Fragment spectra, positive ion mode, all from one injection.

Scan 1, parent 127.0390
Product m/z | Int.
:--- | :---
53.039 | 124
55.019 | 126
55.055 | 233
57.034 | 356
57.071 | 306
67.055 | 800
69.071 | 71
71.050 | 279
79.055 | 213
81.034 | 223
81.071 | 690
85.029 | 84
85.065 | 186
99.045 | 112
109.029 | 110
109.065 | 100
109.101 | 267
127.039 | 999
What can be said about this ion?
Fragment formulas: 71.050 C4H7O+, 57.034 C3H5O+, 55.055 C4H7+. The ion is C6H7O3+. (p = 1.00). Observed at 11 s.

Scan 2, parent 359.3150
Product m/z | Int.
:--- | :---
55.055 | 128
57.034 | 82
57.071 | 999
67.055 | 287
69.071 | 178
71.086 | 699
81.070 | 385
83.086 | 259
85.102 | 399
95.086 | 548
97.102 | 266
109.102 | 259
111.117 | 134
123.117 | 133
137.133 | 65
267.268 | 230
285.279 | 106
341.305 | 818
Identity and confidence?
[M+H]+ of MG 18:0, C21H42O4; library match, given at the level the spectrum supports. Class: monoacylglycerol. Observed at 12 s.

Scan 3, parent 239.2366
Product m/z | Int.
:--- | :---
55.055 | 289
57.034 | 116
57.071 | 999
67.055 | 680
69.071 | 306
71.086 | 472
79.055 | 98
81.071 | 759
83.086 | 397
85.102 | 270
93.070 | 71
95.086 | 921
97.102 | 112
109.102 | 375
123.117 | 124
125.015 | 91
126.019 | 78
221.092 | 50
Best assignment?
Main product ions: 95.086 C7H11+, 81.071 C6H9+, 67.055 C5H7+, 57.071 C4H9+. The ion is C16H31O+. Likely class: Fatty Acyls. (p = 1.00). Observed at 13 s.

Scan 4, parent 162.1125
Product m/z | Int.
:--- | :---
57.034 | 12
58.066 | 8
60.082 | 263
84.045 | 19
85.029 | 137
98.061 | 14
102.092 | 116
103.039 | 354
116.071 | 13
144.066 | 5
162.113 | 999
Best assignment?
Fragment formulas: 103.039 C4H7O3+, 102.092 C5H12NO+, 85.029 C4H5O2+, 84.045 C4H6NO+, 60.082 C3H10N+. The ion is C7H16NO3+. (p = 1.00). Observed at 15 s.

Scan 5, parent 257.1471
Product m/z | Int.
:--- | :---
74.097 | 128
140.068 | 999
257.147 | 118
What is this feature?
Fragments: 140.068 C5H11NNaO2+, 74.097 C4H12N+. The ion is C10H22N2NaO4+. (p = 0.98). Observed at 16 s.

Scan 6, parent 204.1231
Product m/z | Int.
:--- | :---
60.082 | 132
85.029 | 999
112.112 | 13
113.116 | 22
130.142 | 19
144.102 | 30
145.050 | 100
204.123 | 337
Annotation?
Peaks explained: 145.050 C6H9O4+, 85.029 C4H5O2+, 60.082 C3H10N+. The ion is C9H18NO4+. Likely class: Carboxylic acids and derivatives. (p = 1.00). Observed at 16 s.

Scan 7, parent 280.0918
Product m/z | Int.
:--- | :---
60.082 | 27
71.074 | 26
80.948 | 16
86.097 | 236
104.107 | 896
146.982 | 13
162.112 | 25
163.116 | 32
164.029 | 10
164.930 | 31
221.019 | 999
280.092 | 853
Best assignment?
The precursor loses C3H9N (trimethylamine) to 221.019. Diagnostic: 104.107 choline, 60.082 protonated trimethylamine. C8H20NO6P, seen as [M+Na]+. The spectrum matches Glycero-3-phosphocholine, C[N+](C)(C)CCOP(=O)([O-])OCC(O)CO (MSI level 2). Observed at 17 s.

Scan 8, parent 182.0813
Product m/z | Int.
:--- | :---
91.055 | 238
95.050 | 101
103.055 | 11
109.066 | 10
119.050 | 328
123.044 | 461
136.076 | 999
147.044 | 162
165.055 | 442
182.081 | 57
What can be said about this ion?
Neutral losses: CH2O2 (formic acid (or H2O + CO)) to 136.076. Marker ions: 136.076 tyrosine immonium. C9H11NO3, seen as [M+H]+. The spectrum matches Tyrosine, NC(Cc1ccc(O)cc1)C(=O)O (MSI level 2). Belongs to Organic acids and derivatives / Carboxylic acids and derivatives. Observed at 19 s.

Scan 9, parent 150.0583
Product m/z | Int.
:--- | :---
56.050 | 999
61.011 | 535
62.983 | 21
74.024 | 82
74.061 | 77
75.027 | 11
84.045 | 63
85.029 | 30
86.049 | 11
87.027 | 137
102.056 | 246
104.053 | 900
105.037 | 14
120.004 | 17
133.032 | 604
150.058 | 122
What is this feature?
Neutral losses: H3N (ammonia) to 133.032, CH2O2 (formic acid (or H2O + CO)) to 104.053. Level 2: Methionine | C5H11NO2S | [M+H]+ | CSCCC(N)C(=O)O. Observed at 21 s.

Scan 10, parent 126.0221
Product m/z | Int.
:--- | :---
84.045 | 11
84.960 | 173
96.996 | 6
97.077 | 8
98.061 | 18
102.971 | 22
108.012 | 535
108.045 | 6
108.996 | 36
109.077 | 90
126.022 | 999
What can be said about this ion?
Fragments: 108.996 C2H5O3S+, 108.012 C2H6NO2S+. Taurine, NCCS(=O)(=O)O; C2H7NO3S, [M+H]+. No standard was run. Likely class: Organic sulfonic acids and derivatives. (p = 0.97). Observed at 21 s.
Structure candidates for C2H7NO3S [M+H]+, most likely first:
- Taurine, NCCS(=O)(=O)O (97%)
- none of these (3%)

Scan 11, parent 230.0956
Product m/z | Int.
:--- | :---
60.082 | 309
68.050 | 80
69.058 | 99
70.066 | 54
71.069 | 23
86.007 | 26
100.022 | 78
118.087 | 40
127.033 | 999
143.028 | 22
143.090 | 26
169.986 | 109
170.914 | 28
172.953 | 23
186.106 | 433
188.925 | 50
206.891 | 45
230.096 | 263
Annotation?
Assigned ions: 186.106 C8H16N3S+, 127.033 C5H7N2S+. Level 2: Ergothioneine | C9H15N3O2S | [M+H]+ | C[N+](C)(C)C(Cc1c[nH]c(=S)[nH]1)C(=O)[O-]. Observed at 22 s.

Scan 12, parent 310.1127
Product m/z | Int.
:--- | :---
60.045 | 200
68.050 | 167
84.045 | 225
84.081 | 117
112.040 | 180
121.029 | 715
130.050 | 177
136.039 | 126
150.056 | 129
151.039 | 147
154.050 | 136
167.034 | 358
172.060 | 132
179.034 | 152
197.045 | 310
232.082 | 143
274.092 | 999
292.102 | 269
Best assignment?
Fragments: 274.092 C11H16NO7+, 197.045 C9H9O5+, 167.034 C8H7O4+, 121.029 C7H5O2+, 84.045 C4H6NO+, 60.045 C2H6NO+. [M+H]+ of N-acetylneuraminate (C11H19NO9); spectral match. CC(=O)NC1C(O)CC(O)(C(=O)O)OC1C(O)C(O)CO The isomer Aceneuramic acid (CC(=O)NC(C(O)CC(=O)C(=O)O)C(O)C(O)C(O)CO) fits about as well. Belongs to Organooxygen compounds. Observed at 23 s.

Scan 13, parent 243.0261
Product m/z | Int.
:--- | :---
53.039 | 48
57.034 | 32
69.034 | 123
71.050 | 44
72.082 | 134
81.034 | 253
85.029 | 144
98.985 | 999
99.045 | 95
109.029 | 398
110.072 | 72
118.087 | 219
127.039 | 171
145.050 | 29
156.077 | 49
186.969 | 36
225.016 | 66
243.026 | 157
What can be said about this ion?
Fragment formulas: 109.029 C6H5O2+, 98.985 H4O4P+, 81.034 C5H5O+. The ion is C6H12O8P+. (p = 1.00). Observed at 24 s.

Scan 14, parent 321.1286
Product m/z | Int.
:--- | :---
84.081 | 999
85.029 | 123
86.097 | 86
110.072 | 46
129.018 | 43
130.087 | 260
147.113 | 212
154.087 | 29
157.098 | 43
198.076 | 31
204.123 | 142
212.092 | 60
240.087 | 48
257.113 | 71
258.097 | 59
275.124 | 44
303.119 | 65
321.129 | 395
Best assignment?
Assigned ions: 204.123 C9H18NO4+, 147.113 C6H15N2O2+, 130.087 C6H12NO2+, 86.097 C5H12N+, 85.029 C4H5O2+, 84.081 C5H10N+. Ion C12H21N2O8+, likely [M+H]+ of C12H20N2O8; structure open. Likely class: Carboxylic acids and derivatives. (p = 1.00). Observed at 27 s.
Structure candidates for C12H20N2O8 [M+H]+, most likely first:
- NC(CCCCNC(=O)C(O)(CC(=O)O)CC(=O)O)C(=O)O (18%)
- NCCCCC(NC(=O)C(O)(CC(=O)O)CC(=O)O)C(=O)O (in silico) (4%)
- NCCCCC(N)C(=O)OC(=O)CC(O)(CC(=O)O)C(=O)O (4%)
- none of these (74%)

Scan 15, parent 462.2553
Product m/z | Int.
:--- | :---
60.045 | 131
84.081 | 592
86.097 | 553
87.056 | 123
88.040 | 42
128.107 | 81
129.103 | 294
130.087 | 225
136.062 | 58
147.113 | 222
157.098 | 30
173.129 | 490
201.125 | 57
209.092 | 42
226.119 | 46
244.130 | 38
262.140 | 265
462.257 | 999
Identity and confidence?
Main product ions: 86.097 C5H12N+, 84.081 C5H10N+. Ion C19H36N5O8+, likely [M+H]+ of C19H35N5O8; structure open. Likely class: Polypeptides. (p = 0.99). Observed at 28 s.
Structure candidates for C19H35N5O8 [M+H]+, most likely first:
- CC(C)CC(NC(=O)C(N)CO)C(=O)NC(CC(=O)O)C(=O)NC(CCCCN)C(=O)O (in silico) (8%)
- CCC(C)C(NC(=O)C(N)CO)C(=O)NC(CC(=O)O)C(=O)NC(CCCCN)C(=O)O (in silico) (5%)
- none of these (87%)

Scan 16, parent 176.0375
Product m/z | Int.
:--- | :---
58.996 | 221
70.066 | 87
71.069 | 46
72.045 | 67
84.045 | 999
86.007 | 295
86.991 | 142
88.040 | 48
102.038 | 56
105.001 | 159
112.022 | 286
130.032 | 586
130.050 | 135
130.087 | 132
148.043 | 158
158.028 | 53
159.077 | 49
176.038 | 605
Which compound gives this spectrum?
Main product ions: 130.032 C5H8NOS+, 86.007 C3H4NS+, 84.045 C4H6NO+. The ion is C6H10NO3S+. Likely class: Carboxylic acids and derivatives. (p = 0.99). Observed at 28 s.

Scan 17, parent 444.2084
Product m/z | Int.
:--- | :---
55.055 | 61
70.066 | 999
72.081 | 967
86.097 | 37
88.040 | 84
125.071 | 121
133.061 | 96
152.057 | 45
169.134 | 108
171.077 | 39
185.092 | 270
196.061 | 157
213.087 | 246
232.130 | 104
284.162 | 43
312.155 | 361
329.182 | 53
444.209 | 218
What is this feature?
Peaks explained: 72.081 C4H10N+, 70.066 C4H8N+. Ion C18H30N5O8+, likely [M+H]+ of C18H29N5O8; structure open. Likely class: Polypeptides. (p = 0.99). Observed at 29 s.
Structure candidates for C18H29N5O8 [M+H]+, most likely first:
- CC(C)C(NC(=O)C1CCCN1C(=O)C(N)CC(=O)O)C(=O)NC(CC(N)=O)C(=O)O (in silico) (18%)
- none of these (82%)

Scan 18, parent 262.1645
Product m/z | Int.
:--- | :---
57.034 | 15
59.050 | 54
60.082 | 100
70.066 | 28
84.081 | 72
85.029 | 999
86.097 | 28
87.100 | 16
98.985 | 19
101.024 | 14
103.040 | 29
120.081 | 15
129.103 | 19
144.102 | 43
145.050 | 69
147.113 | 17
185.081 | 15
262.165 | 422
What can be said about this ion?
Assigned ions: 145.050 C6H9O4+, 144.102 C7H14NO2+, 85.029 C4H5O2+, 84.081 C5H10N+, 60.082 C3H10N+, 59.050 C3H7O+. [M+H]+ of CAR 5:0;O, C12H23NO5 (rule-based lipid annotation). Observed at 29 s.

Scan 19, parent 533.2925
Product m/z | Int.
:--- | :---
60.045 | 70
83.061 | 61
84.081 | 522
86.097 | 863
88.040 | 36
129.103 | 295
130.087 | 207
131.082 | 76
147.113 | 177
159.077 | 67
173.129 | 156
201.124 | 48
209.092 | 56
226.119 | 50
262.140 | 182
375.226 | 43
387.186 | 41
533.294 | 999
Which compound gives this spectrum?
Fragment formulas: 129.103 C6H13N2O+, 86.097 C5H12N+, 84.081 C5H10N+. Ion C22H41N6O9+, likely [M+H]+ of C22H40N6O9; structure open. (p = 0.99). Observed at 30 s.
Structure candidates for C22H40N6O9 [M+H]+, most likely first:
- CC(C)CC(NC(=O)C(CO)NC(=O)C(C)N)C(=O)NC(CC(=O)O)C(=O)NC(CCCCN)C(=O)O (in silico) (15%)
- none of these (85%)

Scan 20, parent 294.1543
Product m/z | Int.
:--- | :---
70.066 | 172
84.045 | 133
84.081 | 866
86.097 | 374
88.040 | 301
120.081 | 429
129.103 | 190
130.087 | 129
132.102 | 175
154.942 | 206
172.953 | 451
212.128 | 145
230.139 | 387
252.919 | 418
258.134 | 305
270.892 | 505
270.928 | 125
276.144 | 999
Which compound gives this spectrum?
Fragments: 276.144 C12H22NO6+, 120.081 C8H10N+, 84.081 C5H10N+. Ion C12H24NO7+, likely [M+H]+ of C12H23NO7; structure open. (p = 0.97). Observed at 30 s.

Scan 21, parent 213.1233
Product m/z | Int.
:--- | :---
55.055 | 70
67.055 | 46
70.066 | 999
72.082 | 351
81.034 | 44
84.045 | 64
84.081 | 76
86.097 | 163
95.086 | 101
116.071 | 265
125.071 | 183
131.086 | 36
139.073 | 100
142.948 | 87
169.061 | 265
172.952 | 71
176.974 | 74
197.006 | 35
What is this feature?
Assigned ions: 169.061 C7H9N2O3+, 125.071 C6H9N2O+, 116.071 C5H10NO2+, 86.097 C5H12N+, 72.082 C4H10N+, 70.066 C4H8N+. Ion C10H17N2O3+, likely [M+H]+ of C10H16N2O3; structure open. Likely class: Carboxylic acids and derivatives. (p = 0.92). Observed at 30 s.
Structure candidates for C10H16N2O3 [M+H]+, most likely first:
- Pro-Pro, O=C(O)C1CCCN1C(=O)C1CCCN1 (30%)
- none of these (70%)

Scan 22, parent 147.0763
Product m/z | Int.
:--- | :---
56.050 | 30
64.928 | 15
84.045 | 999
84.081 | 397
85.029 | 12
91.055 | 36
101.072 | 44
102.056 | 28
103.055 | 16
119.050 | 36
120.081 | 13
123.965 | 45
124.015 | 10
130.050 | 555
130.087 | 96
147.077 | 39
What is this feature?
[M+H]+, C5H10N2O3, N=C(O)CCC(N)C(=O)O, Glutamine [level 2]. Observed at 31 s.

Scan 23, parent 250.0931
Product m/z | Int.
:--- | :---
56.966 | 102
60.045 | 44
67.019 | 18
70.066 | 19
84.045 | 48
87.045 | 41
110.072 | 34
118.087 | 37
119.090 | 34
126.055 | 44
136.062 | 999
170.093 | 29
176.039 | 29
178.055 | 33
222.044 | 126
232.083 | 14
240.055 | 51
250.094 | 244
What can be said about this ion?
Ion formula probably C10H12N5O3+. Another ion of the same compound would help confirm this. (p = 0.84). Observed at 35 s.

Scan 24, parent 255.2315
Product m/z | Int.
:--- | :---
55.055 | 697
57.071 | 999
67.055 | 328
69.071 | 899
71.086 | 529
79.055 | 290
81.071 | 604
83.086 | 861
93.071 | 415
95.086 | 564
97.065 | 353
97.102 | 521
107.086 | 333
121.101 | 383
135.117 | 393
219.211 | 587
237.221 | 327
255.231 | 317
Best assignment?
Fragment formulas: 69.071 C5H9+, 57.071 C4H9+. Putatively 16-hydroxypalmitic acid (C16H32O3, [M+H-H2O]+): C(CCO)CCCCCCCCCCCCC(=O)O In shorthand, FA 16:0;O. Chain isomers are possible. Class: Lipids and lipid-like molecules / Fatty Acyls. Observed at 36 s.

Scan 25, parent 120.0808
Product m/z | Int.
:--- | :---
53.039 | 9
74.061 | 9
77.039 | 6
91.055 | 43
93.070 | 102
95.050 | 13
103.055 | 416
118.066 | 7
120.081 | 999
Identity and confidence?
Main product ions: 103.055 C8H7+, 93.070 C7H9+, 91.055 C7H7+. The ion is C8H10N+. (p = 1.00). Observed at 37 s.

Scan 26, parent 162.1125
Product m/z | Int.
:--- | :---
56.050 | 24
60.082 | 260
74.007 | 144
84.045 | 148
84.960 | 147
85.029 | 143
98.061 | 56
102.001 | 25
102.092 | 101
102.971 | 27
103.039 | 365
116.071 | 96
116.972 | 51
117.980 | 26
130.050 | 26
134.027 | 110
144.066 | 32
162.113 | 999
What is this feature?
Fragment formulas: 103.039 C4H7O3+, 60.082 C3H10N+. The ion is C7H16NO3+. (p = 0.96). Observed at 37 s.

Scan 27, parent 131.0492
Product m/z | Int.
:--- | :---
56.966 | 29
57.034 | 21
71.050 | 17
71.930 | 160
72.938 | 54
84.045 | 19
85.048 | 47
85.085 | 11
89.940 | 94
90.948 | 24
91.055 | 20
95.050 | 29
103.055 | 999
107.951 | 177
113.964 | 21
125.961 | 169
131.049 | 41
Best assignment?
Cinnamic acid, C9H8O2, [M+H-H2O]+, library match (level 2). SMILES C(=CC(=O)O)c1ccccc1. Observed at 41 s.

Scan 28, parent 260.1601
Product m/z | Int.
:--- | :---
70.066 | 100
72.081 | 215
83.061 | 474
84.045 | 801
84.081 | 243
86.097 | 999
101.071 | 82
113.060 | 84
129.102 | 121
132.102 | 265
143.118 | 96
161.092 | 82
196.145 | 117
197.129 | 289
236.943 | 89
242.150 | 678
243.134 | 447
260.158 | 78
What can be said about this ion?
Fragment formulas: 86.097 C5H12N+, 84.045 C4H6NO+. Ion C11H22N3O4+, likely [M+H]+ of C11H21N3O4; structure open. Likely class: Carboxylic acids and derivatives. (p = 0.96). Observed at 43 s.
Structure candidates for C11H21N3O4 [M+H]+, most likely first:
- Gln-Ile, CCC(C)C(NC(=O)C(N)CCC(N)=O)C(=O)O (13%)
- Gln-Leu, CC(C)CC(NC(=O)C(N)CCC(N)=O)C(=O)O (4%)
- none of these (83%)

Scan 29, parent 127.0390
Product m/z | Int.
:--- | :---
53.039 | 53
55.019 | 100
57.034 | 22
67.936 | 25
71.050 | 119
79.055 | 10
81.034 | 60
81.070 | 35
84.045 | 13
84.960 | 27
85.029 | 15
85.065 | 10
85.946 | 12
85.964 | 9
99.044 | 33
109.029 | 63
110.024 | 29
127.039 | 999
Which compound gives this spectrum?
Fragment formulas: 109.029 C6H5O2+, 99.044 C5H7O2+, 81.034 C5H5O+, 71.050 C4H7O+, 55.019 C3H3O+, 53.039 C4H5+. The ion is C6H7O3+. (p = 1.00). Observed at 43 s.

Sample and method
Species: Mus musculus
MS platform: Q Exactive Plus
Preparation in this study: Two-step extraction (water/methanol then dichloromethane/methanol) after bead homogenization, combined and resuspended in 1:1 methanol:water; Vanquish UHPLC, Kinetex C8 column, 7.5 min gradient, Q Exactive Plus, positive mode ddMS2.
Treatment: influenza A virus infection
Method: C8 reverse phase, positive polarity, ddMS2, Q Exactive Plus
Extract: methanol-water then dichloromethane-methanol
Latitude and longitude as deposited: 35.19 N, 97.44 W
Health: influenza
Material: lung tissue
Project: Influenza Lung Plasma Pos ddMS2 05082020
